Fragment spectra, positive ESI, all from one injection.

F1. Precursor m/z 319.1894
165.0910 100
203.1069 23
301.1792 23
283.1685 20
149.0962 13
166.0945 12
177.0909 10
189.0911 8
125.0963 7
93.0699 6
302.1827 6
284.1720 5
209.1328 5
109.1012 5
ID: Ion formula C19H27O4+; adduct and structure open. Eluted at 4.3 min.
Peak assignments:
301.1792 = C19H25O3+ (loss of H2O)
283.1685 = C19H23O2+ (loss of 2 H2O)
209.1328 = C16H17+
203.1069 = C13H15O2+
189.0911 = C12H13O2+
177.0909 = C11H13O2+
165.0910 = C10H13O2+
149.0962 = C10H13O+
125.0963 = C8H13O+
109.1012 = C8H13+
93.0699 = C7H9+

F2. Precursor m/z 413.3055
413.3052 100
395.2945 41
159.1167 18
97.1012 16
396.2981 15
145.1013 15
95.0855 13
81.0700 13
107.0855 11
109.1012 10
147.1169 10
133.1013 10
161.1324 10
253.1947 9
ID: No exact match. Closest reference: trihydroxycholestanoic acid, CC(CCCC(C)C1CCC2C3C(O)CC4CC(O)CCC4(C)C3CC(O)C12C)C(=O)O ([M+H-2H2O]+ 415.3207), shifted by -2.0157 (-H2). That gives C27H41O3+. The formula is firmer than the structure. Eluted at 4.4 min.
Peak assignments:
413.3052 = C27H41O3+ precursor
395.2945 = C27H39O2+ (loss of H2O)
253.1947 = C19H25+
161.1324 = C12H17+
159.1167 = C12H15+
147.1169 = C11H15+
145.1013 = C11H13+
133.1013 = C10H13+
109.1012 = C8H13+
107.0855 = C8H11+
95.0855 = C7H11+

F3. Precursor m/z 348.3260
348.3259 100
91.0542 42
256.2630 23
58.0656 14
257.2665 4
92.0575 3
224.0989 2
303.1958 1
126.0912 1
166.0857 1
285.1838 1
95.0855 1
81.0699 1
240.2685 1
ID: C23H42NO+; most likely C23H42NO as [M]+. No structure assigned. Eluted at 4.4 min.
Possible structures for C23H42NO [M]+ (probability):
C[N+](C)(CCCCCCCCCCCCCCO)Cc1ccccc1 (in silico): 18%
something else: 82%
Peak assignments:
348.3259 = C23H42NO+ precursor
256.2630 = C16H34NO+ (loss of C7H8)
91.0542 = C7H7+
58.0656 = C3H8N+

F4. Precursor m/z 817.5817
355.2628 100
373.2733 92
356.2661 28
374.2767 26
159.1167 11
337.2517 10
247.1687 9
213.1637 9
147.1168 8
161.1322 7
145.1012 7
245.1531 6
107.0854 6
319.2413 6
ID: Ion formula C48H81O10+; adduct and structure open. Class: Steroids and steroid derivatives. Eluted at 4.4 min.
Possible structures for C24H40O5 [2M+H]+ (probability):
cholic acid, CC(CCC(=O)O)C1CCC2C3C(O)CC4CC(O)CCC4(C)C3CC(O)C12C: 30%
something else: 70%
Peak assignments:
373.2733 = C24H37O3+
355.2628 = C24H35O2+
337.2517 = C24H33O+
319.2413 = C24H31+
247.1687 = C16H23O2+
245.1531 = C16H21O2+
213.1637 = C16H21+
161.1322 = C12H17+
159.1167 = C12H15+
147.1168 = C11H15+
145.1012 = C11H13+
107.0854 = C8H11+

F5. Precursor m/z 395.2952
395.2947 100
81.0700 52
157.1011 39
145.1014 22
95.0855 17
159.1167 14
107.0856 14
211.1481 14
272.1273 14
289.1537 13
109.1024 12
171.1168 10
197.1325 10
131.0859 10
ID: Ion formula C27H39O2+; adduct and structure open. Class: Steroids and steroid derivatives. Eluted at 4.4 min.
Peak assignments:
395.2947 = C27H39O2+ precursor
211.1481 = C16H19+
197.1325 = C15H17+
171.1168 = C13H15+
159.1167 = C12H15+
157.1011 = C12H13+
145.1014 = C11H13+
131.0859 = C10H11+
109.1024 = C8H13+
107.0856 = C8H11+
95.0855 = C7H11+
81.0700 = C6H9+

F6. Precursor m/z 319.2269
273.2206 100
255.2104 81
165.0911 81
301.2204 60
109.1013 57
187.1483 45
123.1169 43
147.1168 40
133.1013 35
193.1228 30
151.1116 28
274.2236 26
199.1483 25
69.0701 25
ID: C20H31O3+; most likely C20H30O3 as [M+H]+. No structure assigned. Eluted at 4.4 min.
Possible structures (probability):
Isosteviol, CC12CCC3C(CCC4C(C)(C(=O)O)CCCC34C)(CC1=O)C2 as [M+H]+: 12%
Steviol, C=C1CC23CCC4C(C)(C(=O)O)CCCC4(C)C2CCC1(O)C3 as [M+H]+: 9%
C=C1CCC2C(C)(C(=O)O)CCCC2(C)C1CCC(=CCO)CO as [M+H-H2O]+: 7%
CC(C)C1=CC2(O)CCC3C(C)(C)CCCC34C(=O)OC24CC1 as [M+H]+: 5%
something else: 67%
Peak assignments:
273.2206 = C19H29O+ (loss of CH2O2)
255.2104 = C19H27+ (loss of CH2O2 + H2O)
199.1483 = C15H19+
193.1228 = C12H17O2+
187.1483 = C14H19+
165.0911 = C10H13O2+
151.1116 = C10H15O+
147.1168 = C11H15+
133.1013 = C10H13+
123.1169 = C9H15+
109.1013 = C8H13+
69.0701 = C5H9+

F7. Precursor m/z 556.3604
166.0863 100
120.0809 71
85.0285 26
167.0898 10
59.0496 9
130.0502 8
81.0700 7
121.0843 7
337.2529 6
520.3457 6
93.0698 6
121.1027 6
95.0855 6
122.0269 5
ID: [M+H]+ of C33H49NO6: Phe-CA, CC(CCC(=O)NC(Cc1ccccc1)C(=O)O)C1CCC2C3C(O)CC4CC(O)CCC4(C)C3CC(O)C12C, or an isomer much like it. Eluted at 4.4 min.
Peak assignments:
520.3457 = C33H46NO4+ (loss of 2 H2O)
337.2529 = C24H33O+
166.0863 = C9H12NO2+
130.0502 = C5H8NO3+
120.0809 = C8H10N+
95.0855 = C7H11+
93.0698 = C7H9+
85.0285 = C4H5O2+
81.0700 = C6H9+
59.0496 = C3H7O+

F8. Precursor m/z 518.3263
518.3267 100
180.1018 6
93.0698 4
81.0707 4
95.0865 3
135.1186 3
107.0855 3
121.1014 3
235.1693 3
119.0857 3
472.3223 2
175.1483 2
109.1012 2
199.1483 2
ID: [M+H]+ of LPC 18:3, C26H48NO7P (rule-based lipid annotation). Double-bond position and branching are not determined. Eluted at 4.5 min.
Peak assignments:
518.3267 = C26H49NO7P+ precursor
472.3223 = C25H47NO5P+ (loss of CH2O2)
235.1693 = C15H23O2+
199.1483 = C15H19+
180.1018 = C10H14NO2+
175.1483 = C13H19+
121.1014 = C9H13+
119.0857 = C9H11+
109.1012 = C8H13+
107.0855 = C8H11+
95.0865 = C7H11+
93.0698 = C7H9+
81.0707 = C6H9+

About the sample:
Organism: Mus musculus
Acquired on: Q-Exactive
Preparation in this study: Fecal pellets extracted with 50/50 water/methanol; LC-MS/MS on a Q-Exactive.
Sample: dose: 6 weeks; medium: high-fat diet; latitude and longitude as deposited: 32.84 N, 117.26 W; cage: 8; extract: 50/50 water/methanol; genotype: LDLR knockout; time: collection 7; setting: On counter; treatment: room air control; material: feces
Project: Mouse Fecal Metabolites
Repository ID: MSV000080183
